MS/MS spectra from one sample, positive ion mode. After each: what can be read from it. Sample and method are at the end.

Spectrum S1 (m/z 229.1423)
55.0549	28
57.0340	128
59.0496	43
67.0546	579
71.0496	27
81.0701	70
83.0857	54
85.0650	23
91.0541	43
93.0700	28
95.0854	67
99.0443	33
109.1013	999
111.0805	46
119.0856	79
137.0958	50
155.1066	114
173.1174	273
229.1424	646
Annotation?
Likely formula C12H20O4 ([M+H]+, ion C12H21O4+). RT = 177 s.
Annotated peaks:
- 229.1424 precursor
- 173.1174 C9H17O3+ loss of C3H4O
- 155.1066 C9H15O2+ loss of C3H6O2
- 137.0958 C9H13O+ loss of C3H8O3
- 119.0856 C9H11+
- 111.0805 C7H11O+
- 109.1013 C8H13+
- 95.0854 C7H11+
- 91.0541 C7H7+
- 83.0857 C6H11+
- 81.0701 C6H9+
- 67.0546 C5H7+
- 59.0496 C3H7O+
- 57.0340 C3H5O+

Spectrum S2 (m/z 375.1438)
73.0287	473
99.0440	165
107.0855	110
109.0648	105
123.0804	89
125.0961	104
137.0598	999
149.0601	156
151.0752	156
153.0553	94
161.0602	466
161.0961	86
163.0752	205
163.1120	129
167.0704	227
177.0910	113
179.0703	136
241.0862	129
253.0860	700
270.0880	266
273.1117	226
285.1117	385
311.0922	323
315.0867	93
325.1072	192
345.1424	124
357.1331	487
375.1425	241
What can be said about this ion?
Composition C20H23O7+; not identified further. RT = 181 s.
Annotated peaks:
- 375.1425 precursor
- 357.1331 C20H21O6+ loss of H2O
- 325.1072 C19H17O5+ loss of CH6O2
- 315.0867 C17H15O6+ loss of C3H8O
- 311.0922 C18H15O5+ loss of C2H8O2
- 285.1117 C17H17O4+ loss of C3H6O3
- 273.1117 C16H17O4+
- 270.0880 C16H14O4+•
- 253.0860 C16H13O3+
- 241.0862 C15H13O3+
- 179.0703 C10H11O3+
- 177.0910 C11H13O2+
- 167.0704 C9H11O3+
- 163.1120 C11H15O+
- 163.0752 C10H11O2+
- 161.0961 C11H13O+
- 161.0602 C10H9O2+
- 153.0553 C8H9O3+
- 151.0752 C9H11O2+
- 149.0601 C9H9O2+
- 137.0598 C8H9O2+
- 125.0961 C8H13O+
- 123.0804 C8H11O+
- 109.0648 C7H9O+
- 107.0855 C8H11+
- 99.0440 C5H7O2+
- 73.0287 C3H5O2+

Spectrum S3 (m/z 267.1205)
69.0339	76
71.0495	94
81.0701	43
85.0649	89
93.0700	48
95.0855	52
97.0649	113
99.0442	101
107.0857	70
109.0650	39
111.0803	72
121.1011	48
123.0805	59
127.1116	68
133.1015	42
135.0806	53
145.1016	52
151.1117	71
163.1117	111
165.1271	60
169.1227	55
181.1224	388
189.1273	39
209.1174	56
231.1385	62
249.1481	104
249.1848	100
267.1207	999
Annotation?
Composition C12H20NaO5+; not identified further. This ion alone may not settle the call. RT = 181 s.
Annotated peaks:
- 267.1207 precursor
- 209.1174 C12H17O3+ loss of H3NaO2
- 181.1224 C11H17O2+ loss of CH3NaO3
- 169.1227 C10H17O2+ loss of C2H3NaO3
- 165.1271 C11H17O+
- 163.1117 C11H15O+
- 151.1117 C10H15O+
- 145.1016 C11H13+
- 135.0806 C9H11O+
- 133.1015 C10H13+
- 127.1116 C8H15O+
- 123.0805 C8H11O+
- 121.1011 C9H13+
- 111.0803 C7H11O+
- 109.0650 C7H9O+
- 107.0857 C8H11+
- 99.0442 C5H7O2+
- 97.0649 C6H9O+
- 95.0855 C7H11+
- 93.0700 C7H9+
- 85.0649 C5H9O+
- 81.0701 C6H9+
- 71.0495 C4H7O+
- 69.0339 C4H5O+

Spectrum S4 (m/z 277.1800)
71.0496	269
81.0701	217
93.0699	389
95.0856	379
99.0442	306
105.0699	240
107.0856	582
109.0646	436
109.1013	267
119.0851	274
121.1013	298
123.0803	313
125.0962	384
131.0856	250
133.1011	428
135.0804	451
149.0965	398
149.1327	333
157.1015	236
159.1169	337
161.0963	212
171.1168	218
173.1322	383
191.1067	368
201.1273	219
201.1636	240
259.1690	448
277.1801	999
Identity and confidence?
Composition C17H25O3+; not identified further. RT = 182 s.
Annotated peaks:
- 277.1801 precursor
- 259.1690 C17H23O2+ loss of H2O
- 201.1636 C15H21+ loss of C2H4O3
- 201.1273 C14H17O+ loss of C3H8O2
- 191.1067 C12H15O2+ loss of C5H10O
- 173.1322 C13H17+
- 171.1168 C13H15+
- 161.0963 C11H13O+
- 159.1169 C12H15+
- 157.1015 C12H13+
- 149.1327 C11H17+
- 149.0965 C10H13O+
- 135.0804 C9H11O+
- 133.1011 C10H13+
- 131.0856 C10H11+
- 125.0962 C8H13O+
- 123.0803 C8H11O+
- 121.1013 C9H13+
- 119.0851 C9H11+
- 109.1013 C8H13+
- 109.0646 C7H9O+
- 107.0856 C8H11+
- 105.0699 C8H9+
- 99.0442 C5H7O2+
- 95.0856 C7H11+
- 93.0699 C7H9+
- 81.0701 C6H9+
- 71.0496 C4H7O+

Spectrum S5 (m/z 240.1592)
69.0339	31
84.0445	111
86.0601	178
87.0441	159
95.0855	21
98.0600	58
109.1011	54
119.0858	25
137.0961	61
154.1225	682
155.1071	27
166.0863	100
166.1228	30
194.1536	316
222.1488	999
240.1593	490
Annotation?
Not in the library, but it fragments like a known compound (O=C(O)CCCNCCCc1ccccc1) offset by +18.0106 = +H2O. That gives C13H22NO3+. The link is tentative. RT = 195 s.
Annotated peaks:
- 240.1593 precursor
- 222.1488 C13H20NO2+ loss of H2O
- 154.1225 C9H16NO+ loss of C4H6O2
- 137.0961 C9H13O+
- 119.0858 C9H11+
- 98.0600 C5H8NO+
- 87.0441 C4H7O2+
- 86.0601 C4H8NO+

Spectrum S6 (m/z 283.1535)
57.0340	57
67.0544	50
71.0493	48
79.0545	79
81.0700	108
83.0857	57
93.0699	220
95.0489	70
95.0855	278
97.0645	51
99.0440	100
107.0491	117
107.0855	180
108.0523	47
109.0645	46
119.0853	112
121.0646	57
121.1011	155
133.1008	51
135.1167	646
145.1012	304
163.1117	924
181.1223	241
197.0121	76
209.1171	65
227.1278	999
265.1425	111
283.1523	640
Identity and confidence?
Composition C15H23O5+; not identified further. RT = 195 s.
Annotated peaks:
- 283.1523 precursor
- 265.1425 C15H21O4+ loss of H2O
- 227.1278 C12H19O4+ loss of C3H4O
- 209.1171 C12H17O3+ loss of C3H6O2
- 181.1223 C11H17O2+
- 163.1117 C11H15O+
- 145.1012 C11H13+
- 135.1167 C10H15+
- 133.1008 C10H13+
- 121.1011 C9H13+
- 121.0646 C8H9O+
- 119.0853 C9H11+
- 109.0645 C7H9O+
- 107.0855 C8H11+
- 107.0491 C7H7O+
- 99.0440 C5H7O2+
- 97.0645 C6H9O+
- 95.0855 C7H11+
- 95.0489 C6H7O+
- 93.0699 C7H9+
- 83.0857 C6H11+
- 81.0700 C6H9+
- 79.0545 C6H7+
- 71.0493 C4H7O+
- 67.0544 C5H7+
- 57.0340 C3H5O+

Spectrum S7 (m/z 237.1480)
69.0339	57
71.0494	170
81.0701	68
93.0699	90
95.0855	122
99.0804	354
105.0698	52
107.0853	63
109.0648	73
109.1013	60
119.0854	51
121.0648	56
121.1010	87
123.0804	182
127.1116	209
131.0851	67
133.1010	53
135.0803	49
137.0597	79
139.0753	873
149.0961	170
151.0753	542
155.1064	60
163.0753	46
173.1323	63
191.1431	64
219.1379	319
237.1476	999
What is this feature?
Composition C14H21O3+; not identified further. RT = 196 s.
Annotated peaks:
- 237.1476 precursor
- 219.1379 C14H19O2+ loss of H2O
- 191.1431 C13H19O+ loss of CH2O2
- 173.1323 C13H17+ loss of CH2O2 + H2O
- 163.0753 C10H11O2+ loss of C4H10O
- 155.1064 C9H15O2+ loss of C5H6O
- 151.0753 C9H11O2+ loss of C5H10O
- 149.0961 C10H13O+ loss of C4H8O2
- 139.0753 C8H11O2+ loss of C6H10O
- 137.0597 C8H9O2+
- 135.0803 C9H11O+
- 133.1010 C10H13+
- 131.0851 C10H11+
- 127.1116 C8H15O+
- 123.0804 C8H11O+
- 121.1010 C9H13+
- 121.0648 C8H9O+
- 119.0854 C9H11+
- 109.1013 C8H13+
- 109.0648 C7H9O+
- 107.0853 C8H11+
- 105.0698 C8H9+
- 99.0804 C6H11O+
- 95.0855 C7H11+
- 93.0699 C7H9+
- 81.0701 C6H9+
- 71.0494 C4H7O+
- 69.0339 C4H5O+

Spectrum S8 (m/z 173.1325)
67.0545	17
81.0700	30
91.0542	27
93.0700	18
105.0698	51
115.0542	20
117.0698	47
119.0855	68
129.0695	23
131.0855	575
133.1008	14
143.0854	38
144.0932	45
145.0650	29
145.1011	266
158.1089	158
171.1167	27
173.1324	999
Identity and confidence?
Composition C13H17+; not identified further. RT = 204 s.
Annotated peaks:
- 173.1324 precursor
- 158.1089 C12H14+•
- 145.1011 C11H13+ loss of C2H4
- 143.0854 C11H11+ loss of C2H6
- 131.0855 C10H11+ loss of C3H6
- 129.0695 C10H9+ loss of C3H8
- 119.0855 C9H11+ loss of C4H6
- 117.0698 C9H9+ loss of C4H8
- 105.0698 C8H9+ loss of C5H8
- 91.0542 C7H7+ loss of C6H10
- 81.0700 C6H9+ loss of C7H8

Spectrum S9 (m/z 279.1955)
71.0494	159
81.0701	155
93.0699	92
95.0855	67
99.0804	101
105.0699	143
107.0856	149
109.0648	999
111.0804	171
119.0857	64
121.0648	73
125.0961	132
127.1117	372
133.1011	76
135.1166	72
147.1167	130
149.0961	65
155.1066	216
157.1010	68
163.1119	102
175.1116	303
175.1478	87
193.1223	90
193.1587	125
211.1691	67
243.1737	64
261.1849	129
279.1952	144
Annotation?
Composition C17H27O3+; not identified further. RT = 206 s.
Annotated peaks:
- 279.1952 precursor
- 261.1849 C17H25O2+ loss of H2O
- 243.1737 C17H23O+ loss of 2 H2O
- 211.1691 C13H23O2+ loss of C4H4O
- 193.1587 C13H21O+ loss of C4H6O2
- 193.1223 C12H17O2+ loss of C5H10O
- 175.1478 C13H19+
- 175.1116 C12H15O+
- 163.1119 C11H15O+
- 155.1066 C9H15O2+
- 149.0961 C10H13O+
- 147.1167 C11H15+
- 135.1166 C10H15+
- 133.1011 C10H13+
- 127.1117 C8H15O+
- 125.0961 C8H13O+
- 121.0648 C8H9O+
- 119.0857 C9H11+
- 111.0804 C7H11O+
- 109.0648 C7H9O+
- 107.0856 C8H11+
- 105.0699 C8H9+
- 99.0804 C6H11O+
- 95.0855 C7H11+
- 93.0699 C7H9+
- 81.0701 C6H9+
- 71.0494 C4H7O+

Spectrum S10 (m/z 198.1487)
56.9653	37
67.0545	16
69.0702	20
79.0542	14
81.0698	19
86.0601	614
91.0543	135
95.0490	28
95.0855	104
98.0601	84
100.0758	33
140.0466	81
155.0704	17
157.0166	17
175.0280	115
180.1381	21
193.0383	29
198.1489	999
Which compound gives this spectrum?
Composition C11H20NO2+; not identified further. RT = 207 s.
Annotated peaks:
- 198.1489 precursor
- 100.0758 C5H10NO+ loss of C6H10O
- 98.0601 C5H8NO+
- 95.0855 C7H11+
- 95.0490 C6H7O+
- 91.0543 C7H7+
- 86.0601 C4H8NO+

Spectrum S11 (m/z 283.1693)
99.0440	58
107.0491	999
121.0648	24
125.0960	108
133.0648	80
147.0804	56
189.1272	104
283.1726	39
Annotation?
Composition C19H23O2+; not identified further. RT = 208 s.
Annotated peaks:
- 283.1726 precursor
- 189.1272 C13H17O+ loss of C6H6O
- 147.0804 C10H11O+
- 133.0648 C9H9O+
- 125.0960 C8H13O+
- 107.0491 C7H7O+
- 99.0440 C5H7O2+

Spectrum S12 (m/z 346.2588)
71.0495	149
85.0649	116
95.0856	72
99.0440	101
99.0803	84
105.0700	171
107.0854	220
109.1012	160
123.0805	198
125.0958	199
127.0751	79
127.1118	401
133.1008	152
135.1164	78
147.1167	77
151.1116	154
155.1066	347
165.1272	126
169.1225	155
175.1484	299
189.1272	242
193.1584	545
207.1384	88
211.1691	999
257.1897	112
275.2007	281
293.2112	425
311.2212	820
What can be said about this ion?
Likely formula C18H32O5 ([M+NH4]+, ion C18H36NO5+). RT = 211 s.
Annotated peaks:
- 311.2212 C18H31O4+ loss of H2O + NH3
- 293.2112 C18H29O3+ loss of 2 H2O + NH3
- 275.2007 C18H27O2+ loss of H9NO3
- 257.1897 C18H25O+ loss of H11NO4
- 211.1691 C13H23O2+
- 189.1272 C13H17O+
- 175.1484 C13H19+
- 169.1225 C10H17O2+
- 165.1272 C11H17O+
- 155.1066 C9H15O2+
- 151.1116 C10H15O+
- 147.1167 C11H15+
- 135.1164 C10H15+
- 133.1008 C10H13+
- 127.1118 C8H15O+
- 127.0751 C7H11O2+
- 125.0958 C8H13O+
- 123.0805 C8H11O+
- 109.1012 C8H13+
- 107.0854 C8H11+
- 105.0700 C8H9+
- 99.0803 C6H11O+
- 99.0440 C5H7O2+
- 95.0856 C7H11+
- 85.0649 C5H9O+
- 71.0495 C4H7O+

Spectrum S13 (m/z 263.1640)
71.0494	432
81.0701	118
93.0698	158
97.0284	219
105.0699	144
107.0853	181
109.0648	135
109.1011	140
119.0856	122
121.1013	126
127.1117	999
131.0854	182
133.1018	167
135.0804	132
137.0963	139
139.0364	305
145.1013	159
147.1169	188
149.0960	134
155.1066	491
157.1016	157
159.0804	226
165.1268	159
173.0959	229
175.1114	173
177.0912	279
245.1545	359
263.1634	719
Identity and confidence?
Composition C16H23O3+; not identified further. RT = 211 s.
Annotated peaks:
- 263.1634 precursor
- 245.1545 C16H21O2+ loss of H2O
- 177.0912 C11H13O2+ loss of C5H10O
- 175.1114 C12H15O+ loss of C4H8O2
- 173.0959 C12H13O+ loss of C4H10O2
- 165.1268 C11H17O+ loss of C5H6O2
- 159.0804 C11H11O+
- 157.1016 C12H13+
- 155.1066 C9H15O2+
- 149.0960 C10H13O+
- 147.1169 C11H15+
- 145.1013 C11H13+
- 137.0963 C9H13O+
- 135.0804 C9H11O+
- 133.1018 C10H13+
- 131.0854 C10H11+
- 127.1117 C8H15O+
- 121.1013 C9H13+
- 119.0856 C9H11+
- 109.1011 C8H13+
- 109.0648 C7H9O+
- 107.0853 C8H11+
- 105.0699 C8H9+
- 97.0284 C5H5O2+
- 93.0698 C7H9+
- 81.0701 C6H9+
- 71.0494 C4H7O+

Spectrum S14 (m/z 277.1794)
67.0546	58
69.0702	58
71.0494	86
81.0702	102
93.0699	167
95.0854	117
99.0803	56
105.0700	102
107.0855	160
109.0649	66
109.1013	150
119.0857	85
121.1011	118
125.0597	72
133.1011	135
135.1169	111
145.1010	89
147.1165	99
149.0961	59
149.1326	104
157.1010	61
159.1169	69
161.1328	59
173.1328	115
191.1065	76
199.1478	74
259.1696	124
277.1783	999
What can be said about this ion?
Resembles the [M+H-H2O]+ spectrum of 2-Methyl-6-methylidene-9-propan-2-yl-11-oxatricyclo[6.2.1.01,5]undecan-8-ol (C=C1CC2(O)OC3(CC2C(C)C)C(C)CCC13, m/z 219.1743); the precursor differs by +C2H2O2. That gives C17H25O3+. The link is tentative. RT = 216 s.
Annotated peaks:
- 277.1783 precursor
- 259.1696 C17H23O2+ loss of H2O
- 191.1065 C12H15O2+ loss of C5H10O
- 173.1328 C13H17+
- 161.1328 C12H17+
- 159.1169 C12H15+
- 149.1326 C11H17+
- 149.0961 C10H13O+
- 147.1165 C11H15+
- 145.1010 C11H13+
- 135.1169 C10H15+
- 133.1011 C10H13+
- 125.0597 C7H9O2+
- 121.1011 C9H13+
- 119.0857 C9H11+
- 109.1013 C8H13+
- 109.0649 C7H9O+
- 107.0855 C8H11+
- 105.0700 C8H9+
- 95.0854 C7H11+
- 93.0699 C7H9+
- 81.0702 C6H9+
- 71.0494 C4H7O+
- 69.0702 C5H9+
- 67.0546 C5H7+

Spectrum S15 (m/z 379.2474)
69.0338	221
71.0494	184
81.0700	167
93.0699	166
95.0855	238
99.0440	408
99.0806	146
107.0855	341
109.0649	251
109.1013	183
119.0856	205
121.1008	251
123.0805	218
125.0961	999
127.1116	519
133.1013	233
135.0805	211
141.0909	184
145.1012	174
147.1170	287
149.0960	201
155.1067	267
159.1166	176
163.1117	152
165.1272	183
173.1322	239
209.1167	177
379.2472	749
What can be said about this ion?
Composition C22H35O5+; not identified further. RT = 220 s.
Annotated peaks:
- 379.2472 precursor
- 209.1167 C12H17O3+
- 173.1322 C13H17+
- 165.1272 C11H17O+
- 163.1117 C11H15O+
- 159.1166 C12H15+
- 155.1067 C9H15O2+
- 149.0960 C10H13O+
- 147.1170 C11H15+
- 145.1012 C11H13+
- 141.0909 C8H13O2+
- 135.0805 C9H11O+
- 133.1013 C10H13+
- 127.1116 C8H15O+
- 125.0961 C8H13O+
- 123.0805 C8H11O+
- 121.1008 C9H13+
- 119.0856 C9H11+
- 109.1013 C8H13+
- 109.0649 C7H9O+
- 107.0855 C8H11+
- 99.0806 C6H11O+
- 99.0440 C5H7O2+
- 95.0855 C7H11+
- 93.0699 C7H9+
- 81.0700 C6H9+
- 71.0494 C4H7O+
- 69.0338 C4H5O+

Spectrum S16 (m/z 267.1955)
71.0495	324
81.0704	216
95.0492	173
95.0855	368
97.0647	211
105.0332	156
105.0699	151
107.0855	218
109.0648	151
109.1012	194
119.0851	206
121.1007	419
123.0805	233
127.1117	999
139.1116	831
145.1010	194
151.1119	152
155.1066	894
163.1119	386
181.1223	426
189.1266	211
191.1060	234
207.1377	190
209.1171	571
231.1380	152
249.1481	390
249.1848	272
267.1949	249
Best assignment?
Composition C16H27O3+; not identified further. RT = 220 s.
Annotated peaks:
- 267.1949 precursor
- 249.1848 C16H25O2+ loss of H2O
- 209.1171 C12H17O3+ loss of C4H10
- 207.1377 C13H19O2+ loss of C3H8O
- 189.1266 C13H17O+ loss of C3H10O2
- 181.1223 C11H17O2+ loss of C5H10O
- 163.1119 C11H15O+
- 155.1066 C9H15O2+
- 151.1119 C10H15O+
- 145.1010 C11H13+
- 139.1116 C9H15O+
- 127.1117 C8H15O+
- 123.0805 C8H11O+
- 121.1007 C9H13+
- 119.0851 C9H11+
- 109.1012 C8H13+
- 109.0648 C7H9O+
- 107.0855 C8H11+
- 105.0699 C8H9+
- 105.0332 C7H5O+
- 97.0647 C6H9O+
- 95.0855 C7H11+
- 95.0492 C6H7O+
- 81.0704 C6H9+
- 71.0495 C4H7O+

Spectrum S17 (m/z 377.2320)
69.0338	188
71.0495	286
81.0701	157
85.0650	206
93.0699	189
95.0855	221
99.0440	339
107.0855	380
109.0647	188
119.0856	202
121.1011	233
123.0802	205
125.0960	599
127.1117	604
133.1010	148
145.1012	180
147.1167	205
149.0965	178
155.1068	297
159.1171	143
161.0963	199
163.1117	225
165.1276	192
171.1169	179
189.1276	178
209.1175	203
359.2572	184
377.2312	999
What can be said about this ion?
Best ion formula, uncertain: C22H33O5+. RT = 223 s.
Annotated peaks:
- 377.2312 precursor
- 209.1175 C12H17O3+
- 189.1276 C13H17O+
- 171.1169 C13H15+
- 165.1276 C11H17O+
- 163.1117 C11H15O+
- 161.0963 C11H13O+
- 159.1171 C12H15+
- 155.1068 C9H15O2+
- 149.0965 C10H13O+
- 147.1167 C11H15+
- 145.1012 C11H13+
- 133.1010 C10H13+
- 127.1117 C8H15O+
- 125.0960 C8H13O+
- 123.0802 C8H11O+
- 121.1011 C9H13+
- 119.0856 C9H11+
- 109.0647 C7H9O+
- 107.0855 C8H11+
- 99.0440 C5H7O2+
- 95.0855 C7H11+
- 93.0699 C7H9+
- 85.0650 C5H9O+
- 81.0701 C6H9+
- 71.0495 C4H7O+
- 69.0338 C4H5O+

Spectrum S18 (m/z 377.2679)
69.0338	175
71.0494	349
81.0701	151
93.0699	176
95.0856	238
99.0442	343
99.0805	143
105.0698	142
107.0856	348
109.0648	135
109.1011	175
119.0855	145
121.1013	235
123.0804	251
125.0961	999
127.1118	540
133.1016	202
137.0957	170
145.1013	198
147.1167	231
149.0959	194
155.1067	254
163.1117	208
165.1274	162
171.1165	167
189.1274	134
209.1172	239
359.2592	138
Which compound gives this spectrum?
Precursor ion composition C23H37O4+; no structure assigned. RT = 225 s.
Annotated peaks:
- 359.2592 C23H35O3+ loss of H2O
- 209.1172 C12H17O3+
- 189.1274 C13H17O+
- 171.1165 C13H15+
- 165.1274 C11H17O+
- 163.1117 C11H15O+
- 155.1067 C9H15O2+
- 149.0959 C10H13O+
- 147.1167 C11H15+
- 145.1013 C11H13+
- 137.0957 C9H13O+
- 133.1016 C10H13+
- 127.1118 C8H15O+
- 125.0961 C8H13O+
- 123.0804 C8H11O+
- 121.1013 C9H13+
- 119.0855 C9H11+
- 109.1011 C8H13+
- 109.0648 C7H9O+
- 107.0856 C8H11+
- 105.0698 C8H9+
- 99.0805 C6H11O+
- 99.0442 C5H7O2+
- 95.0856 C7H11+
- 93.0699 C7H9+
- 81.0701 C6H9+
- 71.0494 C4H7O+
- 69.0338 C4H5O+

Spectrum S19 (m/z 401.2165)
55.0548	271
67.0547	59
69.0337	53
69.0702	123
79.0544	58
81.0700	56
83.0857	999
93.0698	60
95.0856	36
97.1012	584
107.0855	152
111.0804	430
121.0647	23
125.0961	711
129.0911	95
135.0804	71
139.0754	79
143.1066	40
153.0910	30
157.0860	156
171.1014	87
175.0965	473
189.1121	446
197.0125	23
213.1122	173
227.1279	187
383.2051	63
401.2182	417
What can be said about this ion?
Best ion formula, uncertain: C20H33O8+. RT = 226 s.
Annotated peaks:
- 401.2182 precursor
- 227.1279 C12H19O4+
- 213.1122 C11H17O4+
- 189.1121 C9H17O4+
- 175.0965 C8H15O4+
- 171.1014 C9H15O3+
- 157.0860 C8H13O3+
- 143.1066 C8H15O2+
- 139.0754 C8H11O2+
- 135.0804 C9H11O+
- 129.0911 C7H13O2+
- 125.0961 C8H13O+
- 111.0804 C7H11O+
- 107.0855 C8H11+
- 97.1012 C7H13+
- 93.0698 C7H9+
- 83.0857 C6H11+
- 81.0700 C6H9+
- 79.0544 C6H7+
- 69.0702 C5H9+
- 69.0337 C4H5O+
- 67.0547 C5H7+
- 55.0548 C4H7+

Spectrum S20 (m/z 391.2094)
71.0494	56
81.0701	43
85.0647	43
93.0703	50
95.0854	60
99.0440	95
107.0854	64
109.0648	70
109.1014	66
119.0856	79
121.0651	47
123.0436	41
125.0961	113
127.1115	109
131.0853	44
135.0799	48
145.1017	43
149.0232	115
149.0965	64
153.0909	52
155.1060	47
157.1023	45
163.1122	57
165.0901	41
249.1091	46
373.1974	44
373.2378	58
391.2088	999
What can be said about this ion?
Likely formula C20H32O6 ([M+Na]+, ion C20H32NaO6+). RT = 230 s.
Annotated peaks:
- 391.2088 precursor
- 373.1974 C20H30NaO5+ loss of H2O
- 249.1091 C12H18NaO4+
- 165.0901 C10H13O2+
- 163.1122 C11H15O+
- 155.1060 C9H15O2+
- 153.0909 C9H13O2+
- 149.0965 C10H13O+
- 149.0232 C8H5O3+
- 145.1017 C11H13+
- 135.0799 C9H11O+
- 131.0853 C10H11+
- 127.1115 C8H15O+
- 125.0961 C8H13O+
- 123.0436 C7H7O2+
- 121.0651 C8H9O+
- 119.0856 C9H11+
- 109.1014 C8H13+
- 109.0648 C7H9O+
- 107.0854 C8H11+
- 99.0440 C5H7O2+
- 95.0854 C7H11+
- 93.0703 C7H9+
- 85.0647 C5H9O+
- 81.0701 C6H9+
- 71.0494 C4H7O+

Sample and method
Species: Homo sapiens
Instrument: Q Exactive
Time: day 1
Clinical group: Staphylococcus aureus device infection
Method: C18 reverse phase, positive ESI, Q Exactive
Material: nasal cavity swab
Treatment: bacteriophage therapy with antibiotics
Extract: ethanol-water (1:1)
Dataset: Bacteriophage
MassIVE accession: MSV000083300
